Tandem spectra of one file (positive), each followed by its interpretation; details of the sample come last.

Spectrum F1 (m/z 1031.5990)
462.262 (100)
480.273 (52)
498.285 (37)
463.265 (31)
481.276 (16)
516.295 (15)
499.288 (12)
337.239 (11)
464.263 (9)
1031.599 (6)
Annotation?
Ion formula C52H91N2O14S2+; adduct and structure open. (p = 1.00). Retention 3.7 min.
Structure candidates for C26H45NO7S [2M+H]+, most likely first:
  taurohyocholic acid, CC(CCC(=O)NCCS(=O)(=O)O)C1CCC2C3C(O)C(O)C4CC(O)CCC4(C)C3CCC12C (0.30)
  other (0.70)
Fragment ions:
  m/z 462.262 C29H36NO4+
  m/z 1031.599 C52H91N2O14S2+ (precursor)

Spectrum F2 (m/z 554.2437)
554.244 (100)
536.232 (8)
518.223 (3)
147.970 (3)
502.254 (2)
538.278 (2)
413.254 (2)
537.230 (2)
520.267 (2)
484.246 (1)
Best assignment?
Formula only (level 4): C27H33FN7O3P, [M+H]+. Retention 3.8 min.

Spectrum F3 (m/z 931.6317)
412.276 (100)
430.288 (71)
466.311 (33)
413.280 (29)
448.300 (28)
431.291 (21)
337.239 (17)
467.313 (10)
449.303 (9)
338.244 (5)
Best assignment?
Level 4: C52H87N2O12+. Retention 4.0 min.
Fragment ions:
  m/z 337.239 C20H33O4+
  m/z 448.300 C33H38N+
  m/z 466.311 C33H40NO+

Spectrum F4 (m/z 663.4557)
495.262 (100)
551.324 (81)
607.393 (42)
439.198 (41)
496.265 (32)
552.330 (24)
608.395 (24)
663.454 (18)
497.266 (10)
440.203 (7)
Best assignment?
Ion formula C42H64O4P+; adduct and structure open. (p = 0.95). Retention 8.4 min.
Fragment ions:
  m/z 495.262 C30H40O4P+ (C12H24 lost)
  m/z 551.324 C34H48O4P+ (C8H16 lost)
  m/z 607.393 C38H56O4P+ (C4H8 lost)
  m/z 663.454 C42H64O4P+ (precursor)

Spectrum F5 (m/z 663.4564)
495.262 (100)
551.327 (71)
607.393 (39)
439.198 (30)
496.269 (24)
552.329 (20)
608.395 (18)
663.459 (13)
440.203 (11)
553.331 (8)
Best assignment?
Ion formula C42H64O4P+; adduct and structure open. (p = 0.95). Retention 8.4 min.
Fragment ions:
  m/z 495.262 C30H40O4P+ (C12H24 lost)
  m/z 551.327 C34H48O4P+ (C8H16 lost)
  m/z 607.393 C38H56O4P+ (C4H8 lost)
  m/z 663.459 C42H64O4P+ (precursor)

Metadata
Source: Xenorhabdus hominickii
Instrument: impact HD
Preparation in this study: Culture extracts by C18 SPE, resuspended in 80% methanol with amitriptyline standard; UltiMate 3000 UPLC, Kinetex C18 column (50x2.1 mm), Maxis Q-TOF, ESI positive, 5-100% acetonitrile gradient.
Extract: methanol
Medium: DSMZ medium 514
Strain: DSM 17903
Setting: growth temperature 30 C
Dataset: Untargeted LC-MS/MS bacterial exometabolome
Keywords: Natural products
